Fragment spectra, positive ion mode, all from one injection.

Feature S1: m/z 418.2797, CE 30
74.0964:79[C4H12N+] 99.0441:100[C5H7O2+] 123.0804:71[C8H11O+] 169.0854:62[C9H13O3+]
Result: Composition C21H40NO7+; not identified further. (p = 0.93). tR 28.7 min.

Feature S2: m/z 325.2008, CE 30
121.1015:73[C9H13+] 123.0806:83[C8H11O+] 163.1123:100[C11H15O+]
Result: Composition C18H29O5+; not identified further. (p = 0.95). tR 28.7 min.
Structure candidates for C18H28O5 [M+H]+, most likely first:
CC(C)CC1C(=O)OC2OC3(C)CCC4C(C)CCC1C24OO3, p=40%
C=C(C)OC1OC2OC3(C)CCC4C(C)CCC(C1C)C24OO3, p=6%
CC(C)C1C(=O)OC2OC3(C)CCC4C(C)CCC1(C)C24OO3, p=4%
none of these, p=50%

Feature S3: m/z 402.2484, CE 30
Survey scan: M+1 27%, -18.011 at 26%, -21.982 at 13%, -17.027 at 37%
58.8997:33 74.0967:31[C4H12N+] 88.1119:100[C5H14N+] 92.9797:29 102.1274:38[C6H16N+] 217.7964:29
Result: Composition C20H36NO7+; not identified further. Another ion of the same compound would help confirm this. (p = 0.93). tR 28.8 min.

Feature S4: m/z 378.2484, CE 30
55.0543:73[C4H7+] 57.0336:100[C3H5O+] 69.0334:44[C4H5O+] 71.0490:68[C4H7O+] 74.0964:64 85.0648:56[C5H9O+] 95.0852:51[C7H11+] 97.0648:95[C6H9O+] 99.0439:91[C5H7O2+] 101.0598:64[C5H9O2+] 113.0593:68[C6H9O2+] 123.0803:49[C8H11O+] 128.9550:36 141.0916:43[C8H13O2+]
Result: Composition C18H36NO7+; not identified further. (p = 0.98). tR 28.8 min.

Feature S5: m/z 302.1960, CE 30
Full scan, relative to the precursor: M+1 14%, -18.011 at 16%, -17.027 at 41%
74.0963:23 95.0850:19[C7H11+] 97.0645:52[C6H9O+] 99.0438:100[C5H7O2+] 101.0595:43[C5H9O2+] 109.0647:22[C7H9O+] 113.0594:36[C6H9O2+] 115.0752:19[C6H11O2+] 121.1009:21[C9H13+] 123.0803:40[C8H11O+] 127.0752:29[C7H11O2+] 137.0963:24[C9H13O+] 139.0754:19[C8H11O2+] 157.0854:35[C8H13O3+] 165.0911:20[C10H13O2+] 167.1061:20[C10H15O2+] 169.0858:27[C9H13O3+] 209.1169:21[C12H17O3+]
Result: Composition C15H28NO5+; not identified further. (p = 1.00). tR 28.8 min.

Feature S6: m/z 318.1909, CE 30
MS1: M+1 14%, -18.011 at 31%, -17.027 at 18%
59.0490:15[C3H7O+] 69.0697:13[C5H9+] 74.0964:15 95.0487:11[C6H7O+] 95.0854:25[C7H11+] 97.0645:88[C6H9O+] 99.0438:100[C5H7O2+] 101.0595:50[C5H9O2+] 109.0647:18[C7H9O+] 109.1008:17[C8H13+] 111.0435:11[C6H7O2+] 111.0804:15[C7H11O+] 113.0594:45[C6H9O2+] 115.0751:55[C6H11O2+] 123.0802:35[C8H11O+] 137.0959:18[C9H13O+] 157.0857:40[C8H13O3+] 169.0854:14[C9H13O3+]
Result: Composition C15H28NO6+; not identified further. (p = 0.94). tR 28.8 min.

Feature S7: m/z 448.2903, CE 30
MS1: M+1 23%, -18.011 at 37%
74.0961:19[C4H12N+] 88.1120:100[C5H14N+] 97.0648:20[C6H9O+] 99.0439:38[C5H7O2+] 123.0804:21[C8H11O+] 153.8073:18
Result: Tentative composition C22H42NO8+. (p = 0.51). tR 28.8 min.

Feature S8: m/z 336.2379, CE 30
97.0648:74[C6H9O+] 101.0597:100[C5H9O2+] 115.0751:54[C6H11O2+] 123.0809:50[C8H11O+] 176.8269:40
Result: Composition C16H34NO6+; not identified further. (p = 0.97). tR 28.8 min.

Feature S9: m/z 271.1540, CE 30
111.1239:75 113.0597:88[C6H9O2+] 123.0811:100[C8H11O+] 147.0927:69
Result: Composition C14H23O5+; not identified further. Another ion of the same compound would help confirm this. (p = 0.92). tR 28.8 min.

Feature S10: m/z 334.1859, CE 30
59.0490:17[C3H7O+] 74.0965:27 97.0647:100[C6H9O+] 99.0444:31[C5H7O2+] 101.0599:36[C5H9O2+] 111.0801:25[C7H11O+] 113.0596:43[C6H9O2+] 115.0750:33[C6H11O2+] 131.0700:30[C6H11O3+]
Result: Composition C15H28NO7+; not identified further. (p = 0.97). tR 28.8 min.

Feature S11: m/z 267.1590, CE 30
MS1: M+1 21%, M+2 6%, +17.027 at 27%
109.1012:66[C8H13+] 123.0804:100[C8H11O+] 169.0861:92[C9H13O3+]
Result: Composition C15H23O4+; not identified further. (p = 0.99). tR 28.8 min.

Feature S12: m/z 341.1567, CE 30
85.9655:75 97.0645:79[C6H9O+] 209.0786:100[C9H14NaO4+] 323.3044:78
Result: Composition C15H26NaO7+; not identified further. Another ion of the same compound would help confirm this. (p = 0.90). tR 28.9 min.

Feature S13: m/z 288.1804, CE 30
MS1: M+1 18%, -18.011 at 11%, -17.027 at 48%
88.0759:30[C4H10NO+] 106.0860:100[C4H12NO2+] 169.8122:20 236.1454:16 245.8802:18
Result: Composition C14H26NO5+; not identified further. (p = 0.93). tR 28.9 min.

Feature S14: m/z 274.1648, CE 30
88.9667:37 101.0596:51[C5H9O2+] 113.0597:95[C6H9O2+] 193.1218:74[C12H17O2+] 221.1180:43 239.1276:100[C13H19O4+]
Result: Ion C13H24NO5+, likely [M+NH4]+ of C13H20O5; structure open. (p = 0.97). tR 28.9 min.

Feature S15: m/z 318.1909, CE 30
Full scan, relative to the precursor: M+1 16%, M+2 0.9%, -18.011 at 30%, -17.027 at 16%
55.0543:11[C4H7+] 59.0490:10[C3H7O+] 69.0698:12[C5H9+] 74.0962:15 95.0852:22[C7H11+] 97.0645:82[C6H9O+] 99.0438:100[C5H7O2+] 101.0595:48[C5H9O2+] 109.0643:16[C7H9O+] 109.1011:14[C8H13+] 111.0801:17[C7H11O+] 113.0593:45[C6H9O2+] 115.0750:53[C6H11O2+] 123.0802:36[C8H11O+] 137.0959:21[C9H13O+] 141.0909:12[C8H13O2+] 157.0857:41[C8H13O3+] 169.0861:10[C9H13O3+]
Result: Composition C15H28NO6+; not identified further. (p = 0.98). tR 28.9 min.

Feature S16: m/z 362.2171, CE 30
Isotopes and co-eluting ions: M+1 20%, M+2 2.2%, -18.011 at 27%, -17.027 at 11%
55.0542:17[C4H7+] 57.0333:17[C3H5O+] 71.0490:18[C4H7O+] 74.0962:37 88.1120:31 95.0853:20[C7H11+] 97.0646:68[C6H9O+] 99.0439:100[C5H7O2+] 101.0594:46[C5H9O2+] 104.9921:36 109.0645:17[C7H9O+] 111.0801:32[C7H11O+] 113.0595:55[C6H9O2+] 115.0752:33[C6H11O2+] 123.0803:30[C8H11O+] 131.0702:23[C6H11O3+] 157.0857:24[C8H13O3+] 169.0856:17[C9H13O3+]
Result: Composition C17H32NO7+; not identified further. (p = 0.98). tR 28.9 min.

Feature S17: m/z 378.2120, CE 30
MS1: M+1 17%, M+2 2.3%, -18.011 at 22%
57.0334:60[C3H5O+] 71.0495:34[C4H7O+] 74.0966:39 77.9156:34 87.1105:32 97.0647:64[C6H9O+] 99.0440:100[C5H7O2+] 101.0595:49[C5H9O2+] 113.0594:47[C6H9O2+] 116.9950:33 123.0802:51[C8H11O+] 276.8792:37
Result: Composition C17H32NO8+; not identified further. (p = 0.98). tR 28.9 min.

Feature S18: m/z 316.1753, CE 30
111.0439:100[C6H7O2+] 113.0589:68[C6H9O2+] 123.1170:72[C9H15+]
Result: Composition C15H26NO6+; not identified further. (p = 0.90). tR 29.0 min.

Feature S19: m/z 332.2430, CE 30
86.0564:54 88.1115:100[C5H14N+] 169.0860:97[C9H13O3+] 201.8902:51
Result: Composition C17H34NO5+; not identified further. (p = 0.91). tR 29.0 min.

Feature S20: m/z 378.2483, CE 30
55.0542:45[C4H7+] 57.0335:74[C3H5O+] 59.0491:46[C3H7O+] 71.0491:34[C4H7O+] 74.0965:73 85.0650:39[C5H9O+] 97.0645:70[C6H9O+] 99.0439:100[C5H7O2+] 101.0595:35[C5H9O2+] 113.0597:61[C6H9O2+] 115.0755:52[C6H11O2+]
Result: Composition C18H36NO7+; not identified further. (p = 0.90). tR 29.0 min.

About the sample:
Organism or sample type: Caenorhabditis elegans
Mass spectrometer: Thermo Orbitrap ID-X Tribrid
Study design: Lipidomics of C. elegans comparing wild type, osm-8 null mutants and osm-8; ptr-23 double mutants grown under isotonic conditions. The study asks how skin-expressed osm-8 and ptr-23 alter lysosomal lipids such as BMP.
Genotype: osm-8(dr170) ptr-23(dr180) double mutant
Time: day 1 adult
Medium: NGM plates with OP50, 51 mM NaCl
Method: positive mode lipidomics, C18
Material: whole worms (day 1 adults)
Title: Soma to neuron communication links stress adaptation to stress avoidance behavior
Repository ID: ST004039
